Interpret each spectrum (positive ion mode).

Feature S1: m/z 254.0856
m/z 159.029 (100)(C6H7O5+ loss of C2H9NO3) 131.034 (61)(C5H7O4+) 219.050 (22)(C8H11O7+ loss of H2O + NH3) 71.013 (20)(C3H3O2+) 191.052 (15) 103.039 (14)(C4H7O3+) 157.048 (13)(C7H9O4+ loss of CH7NO4) 141.018 (10)(C6H5O4+) 117.016 (9) 160.032 (8) 133.049 (7)(C5H9O4+) 75.043 (6) 145.050 (5)(C6H9O4+) 129.019 (5)(C5H5O4+) 143.034 (5)(C6H7O4+) 144.028 (4) 163.062 (4) 192.061 (4) 125.022 (3) 132.036 (3) 189.037 (3) 142.023 (3) 115.006 (3) 177.038 (3) 45.035 (3) 161.042 (3) 159.059 (3) 119.033 (3) 111.006 (2) 80.048 (2) 97.028 (2) 66.009 (2) 118.059 (2) 116.034 (2) 113.021 (2) 173.041 (2)
Interpretation: C8H16NO8+; most likely C8H12O8 as [M+NH4]+. No structure assigned. Retention time: 136 s.
Structure candidates for C8H12O8 [M+NH4]+, most likely first: COC(=O)C(O)C(O)(CC(=O)O)C(=O)OC: 0.11; COC(=O)C1OC(O)C(O)OC1C(=O)OC (in silico): 0.04; none of these: 0.85

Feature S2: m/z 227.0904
m/z 167.070 (100)(C9H11O3+ loss of C2H4O2) 177.055 (54)(C10H9O3+ loss of CH6O2) 91.055 (24)(C7H7+) 168.075 (24) 121.064 (21)(C8H9O+) 93.069 (19)(C7H9+) 107.050 (12) 128.962 (12) 174.970 (12) 113.104 (11) 140.982 (10) 78.046 (10) 163.076 (10)(C10H11O2+ loss of CH2O2 + H2O) 119.048 (9)(C8H7O+) 140.046 (9) 103.054 (9)(C8H7+) 134.034 (9) 133.029 (8)(C8H5O2+ loss of C3H10O3) 160.966 (8) 181.088 (8) 124.052 (8) 150.066 (8) 111.043 (8) 165.053 (8)(C9H9O3+ loss of C2H6O2) 137.063 (8) 66.987 (7) 94.074 (7) 179.069 (7) 178.057 (7) 94.041 (6) 121.029 (6)(C7H5O2+) 105.044 (5) 65.037 (5) 181.031 (5) 219.017 (5) 173.014 (5)
Interpretation: Ion formula C11H15O5+; adduct and structure open. Retention time: 168 s.

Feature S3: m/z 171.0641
m/z 111.044 (100)(C6H7O2+ loss of C2H4O2) 139.038 (71)(C7H7O3+ loss of CH4O) 121.039 (17) 65.039 (15)(C5H5+) 81.034 (13)(C5H5O+ loss of C3H6O3) 55.017 (12)(C3H3O+) 68.997 (11)(C3HO2+) 83.049 (10)(C5H7O+ loss of C3H4O3) 112.047 (8) 96.021 (5) 53.038 (5)(C4H5+) 97.028 (4)(C5H5O2+ loss of C3H6O2) 109.029 (4)(C6H5O2+ loss of C2H6O2) 127.040 (4) 93.034 (4) 55.054 (3) 68.025 (3) 122.043 (3) 140.047 (3) 67.975 (3) 94.035 (2) 83.077 (2) 130.969 (2) 69.031 (2) 89.940 (2) 76.031 (2) 96.044 (2) 113.019 (2) 153.018 (2) 52.032 (2) 51.023 (2) 55.936 (2) 57.034 (2) 107.010 (2) 58.037 (2) 106.049 (2)
Interpretation: C8H11O4+; most likely C8H10O4 as [M+H]+. No structure assigned. Likely class: Phenols. Retention time: 202 s.

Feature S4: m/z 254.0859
m/z 159.029 (100)(C6H7O5+ loss of C2H9NO3) 219.050 (86)(C8H11O7+ loss of H2O + NH3) 61.028 (17)(C2H5O2+) 71.012 (15)(C3H3O2+) 131.034 (15)(C5H7O4+) 187.023 (14)(C7H7O6+ loss of CH9NO2) 103.036 (12) 220.053 (11) 45.033 (10)(C2H5O+) 89.022 (10)(C3H5O3+) 75.043 (6) 160.030 (6) 121.052 (5) 161.031 (5) 123.044 (4)(C7H7O2+) 47.050 (4) 219.003 (4) 160.048 (4) 210.166 (3) 104.042 (3) 150.944 (3) 120.047 (3) 55.017 (3) 149.043 (3) 207.115 (3) 192.058 (3) 217.935 (2) 65.987 (2) 160.142 (2) 160.869 (2) 154.952 (2) 219.102 (2)
Interpretation: C8H16NO8+; most likely C8H12O8 as [M+NH4]+. No structure assigned. Retention time: 210 s.
Structure candidates for C8H12O8 [M+NH4]+, most likely first: COC(=O)C(O)C(O)(C(=O)OC)C(=O)OC (in silico): 0.13; COC(=O)C(O)C(O)(CC(=O)O)C(=O)OC: 0.09; none of these: 0.78

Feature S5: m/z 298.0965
m/z 136.062 (100)(C5H6N5+) 163.044 (17)(C9H9NS+•) 61.011 (14)(C2H5S+) 137.062 (11) 112.075 (9) 115.056 (8) 94.041 (7) 75.029 (7) 145.031 (7)(C6H9O2S+) 61.024 (7) 61.905 (7) 210.121 (6) 186.036 (5) 65.987 (5) 109.052 (5) 86.096 (4) 119.035 (4) 46.994 (4) 97.030 (4) 103.020 (4) 296.139 (4) 69.032 (4)
Interpretation: Level 3: C11H15N5O3S | [M+H]+ | 5'-methylthioadenosine or isomer | CSCC1OC(n2cnc3c(N)ncnc32)C(O)C1O. Retention time: 227 s.

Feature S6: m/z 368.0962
m/z 206.045 (100)(C10H8NO4+) 178.050 (69)(C9H8NO3+) 160.040 (57)(C9H6NO2+) 132.045 (12) 85.027 (10) 207.047 (10) 188.035 (6)(C10H6NO3+) 179.052 (6) 69.033 (6)(C4H5O+) 161.039 (4) 207.079 (4) 97.024 (3) 145.050 (2) 77.040 (2) 87.045 (2) 189.042 (2) 63.089 (2) 118.068 (2) 84.052 (2) 188.077 (2) 332.117 (2) 56.049 (2) 81.034 (2) 105.035 (2) 130.073 (2) 205.935 (2) 55.017 (2) 100.902 (2) 101.114 (2) 109.027 (2) 127.038 (2) 276.123 (2) 133.040 (2) 331.145 (2) 209.136 (1) 103.037 (1)
Interpretation: C16H18NO9+; most likely C16H17NO9 as [M+H]+. No structure assigned. Retention time: 229 s.
Structure candidates for C16H17NO9 [M+H]+, most likely first: Xanthurenate-8-O-glucoside, O=C(O)c1cc(O)c2cccc(OC3OC(CO)C(O)C(O)C3O)c2n1: 0.16; none of these: 0.84

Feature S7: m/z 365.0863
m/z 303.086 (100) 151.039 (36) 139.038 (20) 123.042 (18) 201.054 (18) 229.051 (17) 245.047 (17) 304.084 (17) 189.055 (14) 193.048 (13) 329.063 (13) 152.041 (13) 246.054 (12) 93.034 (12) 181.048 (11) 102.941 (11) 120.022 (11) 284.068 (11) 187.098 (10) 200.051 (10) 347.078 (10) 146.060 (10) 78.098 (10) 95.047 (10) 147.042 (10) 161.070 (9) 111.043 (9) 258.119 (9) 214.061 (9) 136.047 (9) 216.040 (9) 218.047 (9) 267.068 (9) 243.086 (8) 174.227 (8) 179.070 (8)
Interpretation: No annotation. Retention time: 249 s.

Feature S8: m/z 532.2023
m/z 191.070 (100)(C11H11O3+) 192.073 (15) 353.121 (12)(C17H21O8+) 85.028 (12)(C4H5O2+) 189.053 (10)(C11H9O3+) 215.071 (8) 354.127 (7) 69.034 (6)(C4H5O+) 173.060 (4)(C11H9O2+) 127.036 (4) 225.055 (4) 372.099 (4) 257.083 (4) 233.079 (3) 190.064 (3) 317.101 (3) 97.027 (3) 281.079 (3) 229.013 (3) 145.065 (3) 201.009 (3) 163.078 (3) 191.022 (3) 240.075 (3) 202.054 (3) 179.024 (3) 86.032 (2) 298.065 (2) 174.064 (2) 269.078 (2) 284.064 (2) 187.078 (2) 239.073 (2) 103.038 (2) 197.057 (2) 109.029 (2)
Interpretation: C23H34NO13+; most likely C23H30O13 as [M+NH4]+. No structure assigned. Retention time: 262 s.

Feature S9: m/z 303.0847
m/z 123.044 (100)(C7H7O2+) 167.069 (85)(C9H11O3+) 151.039 (57)(C8H7O3+) 303.087 (24)(C16H15O6+ precursor) 119.048 (22)(C8H7O+) 147.044 (21)(C9H7O2+) 165.054 (18)(C9H9O3+) 91.053 (16)(C7H7+) 285.081 (14) 168.073 (14) 139.039 (13)(C7H7O3+) 77.039 (12)(C6H5+) 173.058 (12) 152.047 (12)(C8H8O3+•) 71.012 (12)(C3H3O2+) 57.034 (11)(C3H5O+) 135.044 (11)(C8H7O2+) 189.057 (11) 114.002 (11) 115.049 (11) 126.071 (10) 150.931 (10) 113.059 (10)(C6H9O2+) 65.040 (10) 137.026 (9) 93.034 (9)(C6H5O+) 124.051 (9) 262.992 (9) 181.088 (9) 106.046 (9) 145.071 (9) 79.054 (8)(C6H7+) 227.090 (8) 111.046 (8) 133.027 (8) 179.110 (8)
Interpretation: Ion formula C16H15O6+; adduct and structure open. Retention time: 264 s.
Structure candidates for C16H14O6 [M+H]+, most likely first: sappanone B, O=C1c2ccc(O)cc2OCC1(O)Cc1ccc(O)c(O)c1: 0.05; Peltogynan-4-alpha-ol, Oc1ccc2c(c1)OC1c3cc(O)c(O)cc3COC1C2O: 0.05; none of these: 0.90

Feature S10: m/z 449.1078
m/z 287.055 (100)(C15H11O6+) 288.056 (18) 303.088 (17) 151.037 (12) 123.043 (7)(C7H7O2+) 152.052 (7) 287.106 (6) 175.032 (6) 388.104 (6) 165.056 (5) 271.985 (5) 277.921 (5) 99.042 (5) 213.058 (5) 147.076 (5) 220.073 (4) 324.997 (4) 259.112 (4) 147.047 (4) 207.071 (4) 272.979 (4) 288.113 (4) 91.038 (3) 289.022 (3) 289.057 (3) 286.314 (3) 288.334 (2)
Interpretation: Ion formula C21H21O11+; adduct and structure open. Retention time: 265 s.

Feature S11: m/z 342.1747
m/z 103.075 (100)(C5H11O2+) 163.097 (47)(C7H15O4+) 145.086 (32)(C7H13O3+) 85.028 (26)(C4H5O2+) 113.059 (21)(C6H9O2+) 127.076 (16)(C7H11O2+) 85.067 (14) 57.070 (10)(C4H9+) 135.101 (9)(C6H15O3+) 104.077 (8) 97.026 (7) 91.039 (7)(C3H7O3+) 95.046 (6) 121.059 (6) 163.059 (5)(C6H11O5+) 164.105 (5) 207.071 (5) 135.045 (5)(C8H7O2+) 146.035 (5) 61.027 (5) 53.040 (4) 162.082 (4) 177.039 (4)(C6H9O6+) 55.019 (4) 71.050 (4) 70.044 (3) 83.011 (3) 332.373 (3) 81.035 (3) 180.036 (3) 275.011 (3) 203.089 (3)
Interpretation: C13H28NO9+; most likely C13H24O9 as [M+NH4]+. No structure assigned. Retention time: 275 s.

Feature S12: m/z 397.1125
m/z 235.060 (100)(C12H11O5+) 236.063 (20) 151.040 (19) 190.062 (15)(C11H10O3+•) 217.049 (10)(C12H9O4+) 191.070 (9)(C11H11O3+) 193.048 (5)(C10H9O4+) 161.059 (5)(C10H9O2+) 176.044 (4) 395.135 (4) 185.059 (3) 191.093 (3) 151.070 (3) 102.973 (2) 150.918 (2) 200.858 (2) 85.027 (2) 162.062 (2) 176.083 (2) 234.989 (2) 122.056 (2) 171.090 (2) 313.070 (2) 81.068 (2) 181.090 (2) 268.908 (2) 85.039 (2) 125.060 (2) 220.039 (2) 339.106 (1) 236.951 (1) 135.079 (1) 234.960 (1) 189.058 (1) 234.730 (1) 145.067 (1)
Interpretation: C18H21O10+; most likely C18H20O10 as [M+H]+. No structure assigned. Retention time: 290 s.
Structure candidates for C18H20O10 [M+H]+, most likely first: Cc1cc(OC2OC(CO)C(O)C(O)C2O)cc2oc(CC(=O)O)cc(=O)c12 (in silico): 0.09; Cc1cc(O)cc2oc(CC(=O)OC3OC(CO)C(O)C(O)C3O)cc(=O)c12 (in silico): 0.03; none of these: 0.88

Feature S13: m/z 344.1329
m/z 147.044 (100)(C9H7O2+) 165.054 (73)(C9H9O3+) 119.048 (39)(C8H7O+) 85.028 (28)(C4H5O2+) 91.054 (11)(C7H7+) 145.050 (10) 127.039 (7)(C6H7O3+) 123.043 (6)(C7H7O2+) 166.057 (6) 81.032 (5) 57.034 (5)(C3H5O+) 148.046 (5) 97.028 (4) 120.051 (3) 146.937 (3) 69.034 (3) 119.080 (3) 180.085 (3) 86.864 (3) 73.028 (2) 115.052 (2) 165.082 (2) 123.120 (2) 163.059 (2) 205.964 (2) 182.089 (2) 91.038 (2) 100.048 (2) 146.049 (2) 196.118 (2) 105.068 (2) 191.068 (2) 115.038 (2) 71.049 (2) 82.102 (2) 87.045 (2)
Interpretation: C15H22NO8+; most likely C15H18O8 as [M+NH4]+. No structure assigned. Likely class: Organooxygen compounds. Retention time: 294 s.
Structure candidates for C15H18O8 [M+NH4]+, most likely first: O=C(O)C=Cc1ccc(OC2OC(CO)C(O)C(O)C2O)cc1: 0.30; Coumaroyl Hexoside, O=C(C=Cc1ccc(O)cc1)OC1OC(CO)C(O)C(O)C1O: 0.08; O=C(O)C=Cc1ccccc1OC1OC(CO)C(O)C(O)C1O: 0.05; none of these: 0.57

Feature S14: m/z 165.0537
m/z 147.044 (100)(C9H7O2+ loss of H2O) 119.049 (86)(C8H7O+ loss of CH2O2) 91.054 (40)(C7H7+ loss of C2H2O3) 65.039 (12)(C5H5+) 148.047 (8) 120.054 (7) 77.039 (5)(C6H5+ loss of C3H4O3) 123.044 (4)(C7H7O2+ loss of C2H2O) 105.042 (3) 103.055 (3) 140.116 (3) 93.903 (3) 63.030 (3) 95.048 (3) 67.057 (3) 51.023 (3) 120.067 (2) 102.046 (2) 116.057 (2) 75.025 (2) 85.093 (2) 73.919 (2) 89.041 (2) 102.968 (2) 119.865 (2) 72.947 (2) 98.017 (2) 139.003 (2) 146.823 (1)
Interpretation: Ion formula C9H9O3+; adduct and structure open. Retention time: 294 s.

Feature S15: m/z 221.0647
m/z 55.018 (100)(C3H3O+) 73.029 (64)(C3H5O2+) 87.044 (51)(C4H7O2+) 105.056 (17) 56.022 (16) 45.033 (15)(C2H5O+) 74.030 (14) 95.022 (8) 59.012 (7)(C2H3O2+) 89.023 (6)(C3H5O3+) 163.046 (6) 130.051 (6) 158.064 (5) 158.802 (5) 159.075 (4) 74.953 (4) 151.021 (3)
Interpretation: C8H13O7+; most likely C8H12O7 as [M+H]+. No structure assigned. Retention time: 300 s.

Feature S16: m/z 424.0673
m/z 153.018 (100)(C7H5O4+) 240.032 (23)(C10H10NO4S+) 317.009 (20) 154.022 (17) 406.061 (11) 335.019 (10) 319.026 (10)(C15H11O6S+) 241.035 (8) 194.029 (8)(C5H8NO7+) 243.016 (7)(C6H11O8S+) 261.018 (7) 156.995 (6)(C6H5O3S+) 271.007 (6)(C10H7O9+) 88.039 (6)(C3H6NO2+) 141.000 (6)(C6H5O2S+) 279.029 (5) 240.061 (5) 113.021 (5) 260.019 (5) 112.011 (5) 208.040 (4) 318.011 (4) 120.033 (4) 219.008 (4) 100.111 (4) 181.033 (4) 203.026 (4) 272.055 (4) 204.918 (4) 195.035 (4) 308.034 (4) 280.037 (4) 107.083 (3) 208.992 (3) 168.019 (3) 175.145 (3)
Interpretation: C18H18NO9S+; most likely C18H17NO9S as [M+H]+. No structure assigned. Retention time: 301 s.
Structure candidates for C18H17NO9S [M+H]+, most likely first: NC(CSc1c(C2Oc3cc(O)cc(O)c3C(=O)C2O)ccc(O)c1O)C(=O)O (in silico): 0.11; NC(CSc1cc(C2Oc3cc(O)cc(O)c3C(=O)C2O)cc(O)c1O)C(=O)O (in silico): 0.03; none of these: 0.86

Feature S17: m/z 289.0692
m/z 123.045 (100)(C7H7O2+) 135.043 (94)(C8H7O2+) 139.039 (84)(C7H7O3+) 127.038 (32)(C6H7O3+) 163.040 (26) 151.038 (23)(C8H7O3+) 119.050 (20) 161.059 (19)(C10H9O2+) 95.048 (17)(C6H7O+) 111.043 (16)(C6H7O2+) 124.047 (16) 137.024 (16) 79.053 (15)(C6H7+) 147.043 (15)(C9H7O2+) 149.022 (12)(C8H5O3+) 61.889 (11) 271.059 (11)(C15H11O5+ loss of H2O) 105.034 (11)(C7H5O+) 93.032 (10)(C6H5O+) 115.054 (10)(C9H7+) 67.019 (9) 121.899 (9) 167.037 (9) 68.997 (9)(C3HO2+) 89.036 (9) 159.042 (8) 136.047 (8) 150.029 (8) 92.059 (8) 117.032 (8) 139.060 (7) 141.070 (7)(C11H9+) 229.044 (7) 121.067 (7) 215.071 (7) 241.050 (7)(C14H9O4+ loss of CH4O2)
Interpretation: C15H13O6+; most likely C15H12O6 as [M+H]+. No structure assigned. Retention time: 310 s.
Structure candidates for C15H12O6 [M+H]+, most likely first: O=C1Cc2c(O)cc(O)cc2OC1c1ccc(O)c(O)c1: 0.13; 2-(3,4-dihydroxyphenyl)-4H-chromene-4,5,7-triol, Oc1cc(O)c2c(c1)OC(c1ccc(O)c(O)c1)=CC2O: 0.06; 4-(5,7-dihydroxy-2H-chromen-3-yl)benzene-1,2,3-triol, Oc1cc(O)c2c(c1)OCC(c1ccc(O)c(O)c1O)=C2: 0.03; none of these: 0.78

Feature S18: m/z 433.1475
m/z 181.049 (100)(C9H9O4+) 403.140 (64) 167.070 (46)(C9H11O3+) 221.081 (32)(C12H13O4+) 107.049 (24)(C7H7O+) 153.054 (23)(C8H9O3+) 249.075 (15)(C13H13O5+) 404.140 (15) 105.108 (14) 123.045 (14) 287.057 (12) 182.055 (12) 255.072 (12) 158.095 (10) 204.009 (10) 95.051 (9) 147.079 (8) 125.083 (8) 143.055 (8) 138.032 (8) 251.088 (8) 161.061 (7) 274.084 (7) 110.036 (7) 183.065 (7)(C9H11O4+) 325.110 (7) 273.077 (7) 403.187 (7) 431.181 (7) 148.050 (6) 291.026 (6) 80.050 (6) 353.104 (6) 355.091 (6) 327.087 (6)(C18H15O6+) 222.083 (6)
Interpretation: Ion formula C22H25O9+; adduct and structure open. Retention time: 310 s.

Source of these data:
Organism: Nepenthes x ventrata
Acquired on: Bruker Daltonics maXis series
Treatment: fed Drosophila melanogaster
Extract: polar (methanol buffer)
Material: leaf blade
Time: 72 h
Method: concentrated injection, positive mode
Dataset: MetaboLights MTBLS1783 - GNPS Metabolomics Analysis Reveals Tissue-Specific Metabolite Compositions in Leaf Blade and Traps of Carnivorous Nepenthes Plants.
